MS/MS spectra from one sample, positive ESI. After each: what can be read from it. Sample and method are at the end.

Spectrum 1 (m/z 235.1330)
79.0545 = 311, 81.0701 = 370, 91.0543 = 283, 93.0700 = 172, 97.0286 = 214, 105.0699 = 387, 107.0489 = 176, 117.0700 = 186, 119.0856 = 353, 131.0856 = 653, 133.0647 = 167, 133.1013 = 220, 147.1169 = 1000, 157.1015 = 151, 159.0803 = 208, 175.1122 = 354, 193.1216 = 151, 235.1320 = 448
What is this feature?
The ion is C14H19O3+. Confidence 1.00. RT = 3.8 min.
Fragment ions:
- 79.0545: C6H7+
- 81.0701: C6H9+
- 91.0543: C7H7+
- 93.0700: C7H9+
- 97.0286: C5H5O2+
- 105.0699: C8H9+
- 107.0489: C7H7O+
- 117.0700: C9H9+
- 119.0856: C9H11+
- 131.0856: C10H11+
- 133.0647: C9H9O+
- 133.1013: C10H13+
- 147.1169: C11H15+ loss of C3H4O3
- 157.1015: C12H13+ loss of C2H6O3
- 159.0803: C11H11O+ loss of C3H8O2
- 175.1122: C12H15O+ loss of C2H4O2
- 193.1216: C12H17O2+ loss of C2H2O
- 235.1320: C14H19O3+ (precursor)

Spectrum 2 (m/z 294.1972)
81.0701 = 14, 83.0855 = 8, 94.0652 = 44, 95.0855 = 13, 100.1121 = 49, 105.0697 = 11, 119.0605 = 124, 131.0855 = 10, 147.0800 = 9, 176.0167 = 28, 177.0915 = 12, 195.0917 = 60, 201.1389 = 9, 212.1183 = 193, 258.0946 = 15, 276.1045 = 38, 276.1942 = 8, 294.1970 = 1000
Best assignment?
C19H24N3+; most likely C19H23N3 as [M+H]+. No structure assigned. Class: Benzene and substituted derivatives. Confidence 0.94. RT = 3.8 min.
Possible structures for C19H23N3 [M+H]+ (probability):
- 2-cyclohexyl-1,3-diphenylguanidine, c1ccc(NC(=NC2CCCCC2)Nc2ccccc2)cc1, p=0.30
- none of these, p=0.70
Fragment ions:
- 81.0701: C6H9+
- 83.0855: C6H11+
- 94.0652: C6H8N+
- 95.0855: C7H11+
- 100.1121: C6H14N+
- 105.0697: C8H9+
- 119.0605: C7H7N2+
- 131.0855: C10H11+
- 195.0917: C13H11N2+ loss of C6H13N
- 201.1389: C13H17N2+ loss of C6H7N
- 212.1183: C13H14N3+ loss of C6H10
- 294.1970: C19H24N3+ (precursor)

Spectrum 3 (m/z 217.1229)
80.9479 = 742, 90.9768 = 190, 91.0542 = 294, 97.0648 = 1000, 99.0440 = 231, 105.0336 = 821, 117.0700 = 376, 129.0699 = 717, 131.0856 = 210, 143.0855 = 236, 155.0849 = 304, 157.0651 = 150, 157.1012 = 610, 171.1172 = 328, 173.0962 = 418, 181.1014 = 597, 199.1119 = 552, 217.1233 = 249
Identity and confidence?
The ion is C14H17O2+. Confidence 1.00. RT = 3.5 min.
Fragment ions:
- 91.0542: C7H7+
- 97.0648: C6H9O+
- 99.0440: C5H7O2+
- 105.0336: C7H5O+
- 117.0700: C9H9+
- 129.0699: C10H9+ loss of C4H8O2
- 131.0856: C10H11+ loss of C4H6O2
- 143.0855: C11H11+ loss of C3H6O2
- 155.0849: C12H11+ loss of C2H6O2
- 157.0651: C11H9O+ loss of C3H8O
- 157.1012: C12H13+ loss of C2H4O2
- 171.1172: C13H15+ loss of CH2O2
- 173.0962: C12H13O+ loss of C2H4O
- 181.1014: C14H13+ loss of 2 H2O
- 199.1119: C14H15O+ loss of H2O
- 217.1233: C14H17O2+ (precursor)

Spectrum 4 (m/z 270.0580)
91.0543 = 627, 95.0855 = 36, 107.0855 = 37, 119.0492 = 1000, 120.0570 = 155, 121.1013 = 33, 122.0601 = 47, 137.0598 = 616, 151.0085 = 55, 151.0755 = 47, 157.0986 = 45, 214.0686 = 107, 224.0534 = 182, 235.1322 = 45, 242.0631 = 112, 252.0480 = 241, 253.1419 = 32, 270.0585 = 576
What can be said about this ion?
C15H12NO2S+; most likely C15H11NO2S as [M+H]+. No structure assigned. Confidence 0.97. RT = 3.6 min.
Possible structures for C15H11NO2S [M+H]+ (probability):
- O=C(COc1nc2ccccc2s1)c1ccccc1 (in silico), p=0.09
- 3-phenacyl-1,3-benzothiazol-2-one, O=C(Cn1c(=O)sc2ccccc21)c1ccccc1, p=0.05
- none of these, p=0.86
Fragment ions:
- 91.0543: C7H7+
- 119.0492: C8H7O+
- 120.0570: C8H8O+•
- 214.0686: C13H12NS+ loss of C2O2
- 224.0534: C14H10NS+ loss of CH2O2
- 242.0631: C14H12NOS+ loss of CO
- 252.0480: C15H10NOS+ loss of H2O
- 270.0585: C15H12NO2S+ (precursor)

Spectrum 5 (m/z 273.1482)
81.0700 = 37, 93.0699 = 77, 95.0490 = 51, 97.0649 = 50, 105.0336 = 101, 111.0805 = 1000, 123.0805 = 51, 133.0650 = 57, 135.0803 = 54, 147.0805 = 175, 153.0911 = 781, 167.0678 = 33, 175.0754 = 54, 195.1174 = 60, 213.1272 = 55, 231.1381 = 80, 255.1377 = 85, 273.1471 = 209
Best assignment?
The ion is C17H21O3+. Class: Organooxygen compounds. Confidence 1.00. RT = 3.4 min.
Fragment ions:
- 93.0699: C7H9+
- 95.0490: C6H7O+
- 97.0649: C6H9O+
- 105.0336: C7H5O+
- 111.0805: C7H11O+
- 123.0805: C8H11O+
- 133.0650: C9H9O+
- 135.0803: C9H11O+
- 147.0805: C10H11O+
- 153.0911: C9H13O2+
- 175.0754: C11H11O2+ loss of C6H10O
- 195.1174: C15H15+ loss of C2H6O3
- 213.1272: C15H17O+ loss of C2H4O2
- 231.1381: C15H19O2+ loss of C2H2O
- 255.1377: C17H19O2+ loss of H2O
- 273.1471: C17H21O3+ (precursor)

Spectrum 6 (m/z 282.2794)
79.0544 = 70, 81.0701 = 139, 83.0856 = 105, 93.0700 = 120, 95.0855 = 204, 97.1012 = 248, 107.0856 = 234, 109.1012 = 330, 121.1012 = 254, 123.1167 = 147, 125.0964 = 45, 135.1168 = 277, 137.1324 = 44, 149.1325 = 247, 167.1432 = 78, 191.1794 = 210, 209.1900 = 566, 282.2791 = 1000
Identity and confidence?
The ion is C18H36NO+. Confidence 0.98. RT = 3.9 min.
Fragment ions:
- 79.0544: C6H7+
- 81.0701: C6H9+
- 83.0856: C6H11+
- 93.0700: C7H9+
- 95.0855: C7H11+
- 97.1012: C7H13+
- 107.0856: C8H11+
- 109.1012: C8H13+
- 121.1012: C9H13+
- 123.1167: C9H15+
- 125.0964: C8H13O+
- 135.1168: C10H15+
- 137.1324: C10H17+
- 149.1325: C11H17+
- 167.1432: C11H19O+
- 209.1900: C14H25O+ loss of C4H11N
- 282.2791: C18H36NO+ (precursor)

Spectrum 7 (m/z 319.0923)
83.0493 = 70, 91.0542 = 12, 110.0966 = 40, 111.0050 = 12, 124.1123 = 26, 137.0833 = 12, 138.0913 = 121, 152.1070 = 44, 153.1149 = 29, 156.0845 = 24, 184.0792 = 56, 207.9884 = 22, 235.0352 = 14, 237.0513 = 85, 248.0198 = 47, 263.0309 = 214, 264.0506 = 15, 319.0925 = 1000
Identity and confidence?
C16H19N2OS2+; most likely C16H18N2OS2 as [M+H]+. No structure assigned. Class: Benzothiazoles. Confidence 0.98. RT = 3.7 min.
Fragment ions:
- 83.0493: C5H7O+
- 91.0542: C7H7+
- 110.0966: C7H12N+
- 124.1123: C8H14N+
- 138.0913: C8H12NO+
- 152.1070: C9H14NO+
- 156.0845: C8H14NS+
- 184.0792: C9H14NOS+
- 207.9884: C9H6NOS2+
- 235.0352: C11H11N2S2+ loss of C5H8O
- 237.0513: C11H13N2S2+ loss of C5H6O
- 248.0198: C12H10NOS2+ loss of C4H9N
- 263.0309: C12H11N2OS2+ loss of C4H8
- 264.0506: C13H14NOS2+ loss of C3H5N
- 319.0925: C16H19N2OS2+ (precursor)

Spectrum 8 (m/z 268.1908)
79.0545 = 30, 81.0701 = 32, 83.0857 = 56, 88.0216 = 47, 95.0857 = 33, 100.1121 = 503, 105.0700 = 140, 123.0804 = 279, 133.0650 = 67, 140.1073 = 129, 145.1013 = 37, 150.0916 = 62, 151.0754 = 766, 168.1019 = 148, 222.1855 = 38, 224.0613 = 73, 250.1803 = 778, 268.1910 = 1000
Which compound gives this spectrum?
The ion is C15H26NO3+. Confidence 1.00. RT = 3.4 min.
Fragment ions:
- 81.0701: C6H9+
- 83.0857: C6H11+
- 95.0857: C7H11+
- 100.1121: C6H14N+
- 105.0700: C8H9+
- 123.0804: C8H11O+
- 133.0650: C9H9O+
- 140.1073: C8H14NO+
- 145.1013: C11H13+
- 150.0916: C9H12NO+
- 151.0754: C9H11O2+
- 168.1019: C9H14NO2+
- 222.1855: C14H24NO+ loss of CH2O2
- 250.1803: C15H24NO2+ loss of H2O
- 268.1910: C15H26NO3+ (precursor)

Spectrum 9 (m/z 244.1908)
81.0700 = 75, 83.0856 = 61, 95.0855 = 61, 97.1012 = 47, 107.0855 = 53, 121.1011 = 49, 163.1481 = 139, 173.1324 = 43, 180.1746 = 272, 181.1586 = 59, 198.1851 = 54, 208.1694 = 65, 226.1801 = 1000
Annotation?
C13H26NO3+; most likely C13H25NO3 as [M+H]+. No structure assigned. Class: Fatty Acyls. Confidence 0.99. RT = 3.7 min.
Possible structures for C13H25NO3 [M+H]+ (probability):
- 13-amino-13-oxotridecanoic acid, NC(=O)CCCCCCCCCCCC(=O)O (in silico), p=0.21
- none of these, p=0.79
Fragment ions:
- 81.0700: C6H9+
- 83.0856: C6H11+
- 95.0855: C7H11+
- 97.1012: C7H13+
- 107.0855: C8H11+
- 121.1011: C9H13+
- 163.1481: C12H19+ loss of CH7NO3
- 173.1324: C13H17+ loss of H9NO3
- 180.1746: C12H22N+ loss of CH2O2 + H2O
- 181.1586: C12H21O+ loss of CH5NO2
- 198.1851: C12H24NO+ loss of CH2O2
- 208.1694: C13H22NO+ loss of 2 H2O
- 226.1801: C13H24NO2+ loss of H2O

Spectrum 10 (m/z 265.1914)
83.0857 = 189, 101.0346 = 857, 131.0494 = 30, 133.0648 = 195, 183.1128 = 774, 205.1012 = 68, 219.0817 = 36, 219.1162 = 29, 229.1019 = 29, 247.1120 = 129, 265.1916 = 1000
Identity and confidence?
The ion is C15H25N2O2+. Confidence 0.97. RT = 4.0 min.
Fragment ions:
- 83.0857: C6H11+
- 101.0346: C3H5N2O2+
- 133.0648: C9H9O+
- 183.1128: C9H15N2O2+ loss of C6H10
- 265.1916: C15H25N2O2+ (precursor)

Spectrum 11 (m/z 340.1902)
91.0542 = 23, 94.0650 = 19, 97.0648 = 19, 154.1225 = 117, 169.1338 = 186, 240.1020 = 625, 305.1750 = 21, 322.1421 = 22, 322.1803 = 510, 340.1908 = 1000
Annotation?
Ion formula probably C21H26NO3+. Confidence 0.78. RT = 3.3 min.
Fragment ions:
- 154.1225: C9H16NO+
- 240.1020: C15H14NO2+
- 322.1803: C21H24NO2+ loss of H2O
- 340.1908: C21H26NO3+ (precursor)

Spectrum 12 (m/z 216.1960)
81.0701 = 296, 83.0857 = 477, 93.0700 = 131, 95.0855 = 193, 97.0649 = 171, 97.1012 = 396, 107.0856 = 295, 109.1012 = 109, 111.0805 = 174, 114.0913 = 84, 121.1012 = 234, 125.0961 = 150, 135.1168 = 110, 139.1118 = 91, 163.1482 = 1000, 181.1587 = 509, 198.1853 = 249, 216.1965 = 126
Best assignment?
The ion is C12H26NO2+. Confidence 1.00. RT = 3.5 min.
Fragment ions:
- 81.0701: C6H9+
- 83.0857: C6H11+
- 93.0700: C7H9+
- 95.0855: C7H11+
- 97.0649: C6H9O+
- 97.1012: C7H13+
- 107.0856: C8H11+
- 109.1012: C8H13+
- 111.0805: C7H11O+
- 114.0913: C6H12NO+
- 121.1012: C9H13+ loss of C3H13NO2
- 135.1168: C10H15+ loss of C2H11NO2
- 139.1118: C9H15O+ loss of C3H11NO
- 163.1482: C12H19+ loss of 2 H2O + NH3
- 181.1587: C12H21O+ loss of H2O + NH3
- 198.1853: C12H24NO+ loss of H2O
- 216.1965: C12H26NO2+ (precursor)

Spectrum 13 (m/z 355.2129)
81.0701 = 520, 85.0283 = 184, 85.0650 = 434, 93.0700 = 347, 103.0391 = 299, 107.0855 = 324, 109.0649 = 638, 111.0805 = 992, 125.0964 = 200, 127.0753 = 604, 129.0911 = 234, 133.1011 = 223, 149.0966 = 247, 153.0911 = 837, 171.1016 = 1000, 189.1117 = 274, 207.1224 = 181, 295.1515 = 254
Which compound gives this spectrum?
C19H31O6+; most likely C19H30O6 as [M+H]+. No structure assigned. Confidence 0.94. RT = 3.8 min.
Fragment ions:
- 81.0701: C6H9+
- 85.0283: C4H5O2+
- 85.0650: C5H9O+
- 93.0700: C7H9+
- 103.0391: C4H7O3+
- 107.0855: C8H11+
- 109.0649: C7H9O+
- 111.0805: C7H11O+
- 125.0964: C8H13O+
- 127.0753: C7H11O2+
- 129.0911: C7H13O2+
- 133.1011: C10H13+
- 149.0966: C10H13O+
- 153.0911: C9H13O2+
- 171.1016: C9H15O3+
- 189.1117: C9H17O4+
- 207.1224: C9H19O5+

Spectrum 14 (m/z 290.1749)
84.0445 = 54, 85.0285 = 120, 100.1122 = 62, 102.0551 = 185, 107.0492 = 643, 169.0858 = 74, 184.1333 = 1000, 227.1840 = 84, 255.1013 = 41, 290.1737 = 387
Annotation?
Ion formula probably C17H24NO3+. Confidence 0.84. RT = 3.7 min.
Fragment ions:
- 84.0445: C4H6NO+
- 85.0285: C4H5O2+
- 100.1122: C6H14N+
- 102.0551: C4H8NO2+
- 107.0492: C7H7O+
- 169.0858: C9H13O3+
- 184.1333: C10H18NO2+
- 290.1737: C17H24NO3+ (precursor)

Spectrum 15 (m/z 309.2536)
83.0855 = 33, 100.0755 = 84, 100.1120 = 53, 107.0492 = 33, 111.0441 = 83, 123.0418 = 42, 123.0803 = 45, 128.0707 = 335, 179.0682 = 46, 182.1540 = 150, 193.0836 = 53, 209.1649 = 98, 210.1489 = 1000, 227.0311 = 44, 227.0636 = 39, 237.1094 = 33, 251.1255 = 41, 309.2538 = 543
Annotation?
C18H33N2O2+; most likely C18H32N2O2 as [M+H]+. No structure assigned. Confidence 0.94. RT = 3.9 min.
Possible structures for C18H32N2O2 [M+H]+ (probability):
- N,N'-dicyclohexylhexanediamide, O=C(CCCCC(=O)NC1CCCCC1)NC1CCCCC1, p=0.48
- N,N'-bis[(E)-hex-1-enyl]hexanediamide, CCCCC=CNC(=O)CCCCC(=O)NC=CCCCC, p=0.03
- none of these, p=0.49
Fragment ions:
- 100.0755: C5H10NO+
- 100.1120: C6H14N+
- 111.0441: C6H7O2+
- 123.0803: C8H11O+
- 128.0707: C6H10NO2+
- 182.1540: C11H20NO+
- 209.1649: C12H21N2O+
- 210.1489: C12H20NO2+ loss of C6H13N
- 309.2538: C18H33N2O2+ (precursor)

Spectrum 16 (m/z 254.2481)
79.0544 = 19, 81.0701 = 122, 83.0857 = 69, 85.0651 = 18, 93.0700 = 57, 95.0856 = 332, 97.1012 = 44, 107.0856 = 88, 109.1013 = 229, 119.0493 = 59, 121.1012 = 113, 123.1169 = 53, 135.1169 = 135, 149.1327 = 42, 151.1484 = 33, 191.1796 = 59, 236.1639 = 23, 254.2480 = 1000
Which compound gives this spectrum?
The ion is C16H32NO+. Confidence 0.99. RT = 3.4 min.
Possible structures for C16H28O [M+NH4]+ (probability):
- 3-methoxy-3,7,11-trimethyldodeca-1,6,10-triene, C=CC(C)(CCC=C(C)CCC=C(C)C)OC, p=0.19
- 1-methoxy-3,7,11-trimethyldodeca-2,6,10-triene, COCC=C(C)CCC=C(C)CCC=C(C)C, p=0.05
- none of these, p=0.76
Fragment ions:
- 79.0544: C6H7+
- 81.0701: C6H9+
- 83.0857: C6H11+
- 85.0651: C5H9O+
- 93.0700: C7H9+
- 95.0856: C7H11+
- 97.1012: C7H13+
- 107.0856: C8H11+
- 109.1013: C8H13+
- 121.1012: C9H13+
- 123.1169: C9H15+
- 135.1169: C10H15+
- 151.1484: C11H19+
- 191.1796: C14H23+ loss of C2H9NO
- 254.2480: C16H32NO+ (precursor)

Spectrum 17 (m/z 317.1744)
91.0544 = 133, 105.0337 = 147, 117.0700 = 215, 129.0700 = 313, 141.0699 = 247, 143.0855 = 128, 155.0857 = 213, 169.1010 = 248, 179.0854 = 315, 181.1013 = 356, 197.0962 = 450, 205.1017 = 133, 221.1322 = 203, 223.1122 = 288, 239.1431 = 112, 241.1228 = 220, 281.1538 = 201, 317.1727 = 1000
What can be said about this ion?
Unknown. RT = 3.8 min

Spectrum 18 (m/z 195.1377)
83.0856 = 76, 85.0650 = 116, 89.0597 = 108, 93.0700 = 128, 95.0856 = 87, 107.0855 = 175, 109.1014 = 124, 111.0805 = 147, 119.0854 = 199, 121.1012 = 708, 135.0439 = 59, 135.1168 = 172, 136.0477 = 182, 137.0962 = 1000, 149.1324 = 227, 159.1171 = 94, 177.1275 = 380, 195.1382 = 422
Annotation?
The ion is C12H19O2+. Confidence 1.00. RT = 3.4 min.
Fragment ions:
- 83.0856: C6H11+
- 85.0650: C5H9O+
- 93.0700: C7H9+
- 95.0856: C7H11+
- 107.0855: C8H11+ loss of C4H8O2
- 109.1014: C8H13+ loss of C4H6O2
- 111.0805: C7H11O+ loss of C5H8O
- 119.0854: C9H11+ loss of C3H8O2
- 121.1012: C9H13+ loss of C3H6O2
- 135.1168: C10H15+ loss of C2H4O2
- 137.0962: C9H13O+ loss of C3H6O
- 149.1324: C11H17+ loss of CH2O2
- 159.1171: C12H15+ loss of 2 H2O
- 177.1275: C12H17O+ loss of H2O
- 195.1382: C12H19O2+ (precursor)

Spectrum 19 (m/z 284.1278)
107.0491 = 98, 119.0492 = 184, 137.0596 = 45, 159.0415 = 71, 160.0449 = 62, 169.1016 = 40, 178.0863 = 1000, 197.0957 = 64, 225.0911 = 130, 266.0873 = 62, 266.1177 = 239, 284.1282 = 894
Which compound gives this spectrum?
The ion is C17H18NO3+. Confidence 0.99. RT = 3.7 min.
Fragment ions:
- 107.0491: C7H7O+
- 119.0492: C8H7O+
- 137.0596: C8H9O2+
- 178.0863: C10H12NO2+
- 197.0957: C14H13O+ loss of C3H5NO2
- 225.0911: C15H13O2+ loss of C2H5NO
- 266.1177: C17H16NO2+ loss of H2O
- 284.1282: C17H18NO3+ (precursor)

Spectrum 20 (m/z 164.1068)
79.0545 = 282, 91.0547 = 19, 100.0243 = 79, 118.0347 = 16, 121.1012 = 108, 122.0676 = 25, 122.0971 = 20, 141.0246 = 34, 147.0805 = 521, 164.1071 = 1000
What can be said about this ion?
The ion is C10H14NO+. Confidence 0.97. RT = 3.5 min.
Fragment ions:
- 79.0545: C6H7+ loss of C4H7NO
- 121.1012: C9H13+ loss of HNCO
- 147.0805: C10H11O+ loss of NH3
- 164.1071: C10H14NO+ (precursor)

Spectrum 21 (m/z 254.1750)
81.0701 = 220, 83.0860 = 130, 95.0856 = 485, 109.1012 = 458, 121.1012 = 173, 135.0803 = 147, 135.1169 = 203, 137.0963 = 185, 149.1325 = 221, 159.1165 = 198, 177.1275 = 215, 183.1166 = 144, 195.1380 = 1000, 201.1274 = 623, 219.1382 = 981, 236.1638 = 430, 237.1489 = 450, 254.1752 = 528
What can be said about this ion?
The ion is C14H24NO3+. Confidence 1.00. RT = 3.6 min.
Fragment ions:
- 81.0701: C6H9+
- 83.0860: C6H11+
- 95.0856: C7H11+
- 109.1012: C8H13+
- 121.1012: C9H13+
- 135.0803: C9H11O+
- 135.1169: C10H15+
- 137.0963: C9H13O+
- 149.1325: C11H17+
- 159.1165: C12H15+ loss of C2H9NO3
- 177.1275: C12H17O+ loss of C2H7NO2
- 183.1166: C14H15+ loss of H9NO3
- 195.1380: C12H19O2+ loss of C2H5NO
- 201.1274: C14H17O+ loss of 2 H2O + NH3
- 219.1382: C14H19O2+ loss of H2O + NH3
- 236.1638: C14H22NO2+ loss of H2O
- 237.1489: C14H21O3+ loss of NH3
- 254.1752: C14H24NO3+ (precursor)

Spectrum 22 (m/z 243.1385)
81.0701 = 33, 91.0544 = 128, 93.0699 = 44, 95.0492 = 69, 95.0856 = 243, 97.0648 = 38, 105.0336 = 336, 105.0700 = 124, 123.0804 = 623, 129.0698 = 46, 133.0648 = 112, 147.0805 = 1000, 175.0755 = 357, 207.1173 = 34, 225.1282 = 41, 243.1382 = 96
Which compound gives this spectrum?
The ion is C16H19O2+. Confidence 0.91. RT = 4.0 min.
Fragment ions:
- 91.0544: C7H7+
- 93.0699: C7H9+
- 95.0492: C6H7O+
- 95.0856: C7H11+
- 105.0336: C7H5O+
- 105.0700: C8H9+
- 123.0804: C8H11O+
- 129.0698: C10H9+
- 133.0648: C9H9O+
- 147.0805: C10H11O+ loss of C6H8O
- 175.0755: C11H11O2+ loss of C5H8
- 225.1282: C16H17O+ loss of H2O
- 243.1382: C16H19O2+ (precursor)

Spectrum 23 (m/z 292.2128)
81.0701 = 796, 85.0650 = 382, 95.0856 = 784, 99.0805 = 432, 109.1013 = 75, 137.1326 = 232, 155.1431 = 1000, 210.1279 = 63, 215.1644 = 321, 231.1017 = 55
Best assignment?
C14H30NO5+; most likely C14H26O5 as [M+NH4]+. No structure assigned. Confidence 0.90. RT = 3.9 min.
Fragment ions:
- 81.0701: C6H9+
- 85.0650: C5H9O+
- 95.0856: C7H11+
- 99.0805: C6H11O+
- 109.1013: C8H13+
- 137.1326: C10H17+
- 155.1431: C10H19O+
- 215.1644: C12H23O3+ loss of C2H7NO2

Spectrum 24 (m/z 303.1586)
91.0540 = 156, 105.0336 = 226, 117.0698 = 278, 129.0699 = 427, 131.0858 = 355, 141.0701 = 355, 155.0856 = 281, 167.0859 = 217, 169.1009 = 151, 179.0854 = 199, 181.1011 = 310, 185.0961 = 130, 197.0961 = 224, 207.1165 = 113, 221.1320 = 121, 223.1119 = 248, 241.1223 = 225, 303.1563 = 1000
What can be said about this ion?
Unassigned. RT = 3.7 min

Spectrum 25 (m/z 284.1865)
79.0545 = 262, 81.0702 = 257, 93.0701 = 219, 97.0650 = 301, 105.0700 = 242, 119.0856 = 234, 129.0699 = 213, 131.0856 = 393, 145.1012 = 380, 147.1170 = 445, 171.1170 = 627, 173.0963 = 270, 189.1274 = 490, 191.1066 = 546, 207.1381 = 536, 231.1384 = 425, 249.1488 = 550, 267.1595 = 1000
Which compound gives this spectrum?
C15H26NO4+; most likely C15H22O4 as [M+NH4]+. No structure assigned. Confidence 0.99. RT = 3.3 min.
Fragment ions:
- 79.0545: C6H7+
- 81.0702: C6H9+
- 93.0701: C7H9+
- 97.0650: C6H9O+
- 105.0700: C8H9+
- 119.0856: C9H11+
- 129.0699: C10H9+
- 131.0856: C10H11+
- 145.1012: C11H13+
- 147.1170: C11H15+
- 171.1170: C13H15+
- 173.0963: C12H13O+
- 189.1274: C13H17O+ loss of C2H9NO3
- 191.1066: C12H15O2+ loss of C3H11NO2
- 207.1381: C13H19O2+ loss of C2H7NO2
- 231.1384: C15H19O2+ loss of 2 H2O + NH3
- 249.1488: C15H21O3+ loss of H2O + NH3
- 267.1595: C15H23O4+ loss of NH3

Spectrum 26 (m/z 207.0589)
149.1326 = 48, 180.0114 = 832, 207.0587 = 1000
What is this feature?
Unknown. RT = 3.6 min

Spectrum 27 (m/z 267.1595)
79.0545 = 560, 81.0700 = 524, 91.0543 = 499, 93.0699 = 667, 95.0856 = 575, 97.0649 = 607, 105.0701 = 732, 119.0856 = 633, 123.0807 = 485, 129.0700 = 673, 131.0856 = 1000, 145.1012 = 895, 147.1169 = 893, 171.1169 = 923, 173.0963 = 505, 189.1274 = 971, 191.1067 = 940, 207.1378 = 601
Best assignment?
Ion formula probably C15H23O4+. Confidence 0.80. RT = 3.3 min.
Fragment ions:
- 79.0545: C6H7+
- 81.0700: C6H9+
- 91.0543: C7H7+
- 93.0699: C7H9+
- 95.0856: C7H11+
- 97.0649: C6H9O+
- 105.0701: C8H9+
- 119.0856: C9H11+
- 123.0807: C8H11O+
- 129.0700: C10H9+
- 131.0856: C10H11+
- 145.1012: C11H13+
- 147.1169: C11H15+
- 171.1169: C13H15+ loss of C2H8O4
- 173.0963: C12H13O+ loss of C3H10O3
- 189.1274: C13H17O+ loss of C2H6O3
- 191.1067: C12H15O2+ loss of C3H8O2
- 207.1378: C13H19O2+ loss of C2H4O2

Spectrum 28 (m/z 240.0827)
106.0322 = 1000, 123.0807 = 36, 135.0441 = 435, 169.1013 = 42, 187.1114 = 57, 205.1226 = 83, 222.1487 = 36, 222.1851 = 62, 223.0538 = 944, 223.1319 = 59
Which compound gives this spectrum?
Unassigned. RT = 3.3 min

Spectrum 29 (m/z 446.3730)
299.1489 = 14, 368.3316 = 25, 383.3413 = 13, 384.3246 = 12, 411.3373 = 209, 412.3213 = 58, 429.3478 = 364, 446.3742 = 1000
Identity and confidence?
The ion is C27H48N3O2+. Confidence 0.99. RT = 4.0 min.
Fragment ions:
- 368.3316: C26H42N+ loss of CH6N2O2
- 411.3373: C27H43N2O+ loss of H2O + NH3
- 429.3478: C27H45N2O2+ loss of NH3
- 446.3742: C27H48N3O2+ (precursor)

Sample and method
Organism: Marinobacter
Instrument: Q Exactive
Preparation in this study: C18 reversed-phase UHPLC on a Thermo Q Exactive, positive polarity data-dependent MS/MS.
Data set: Bacterial inhibitory zone exp 20190118
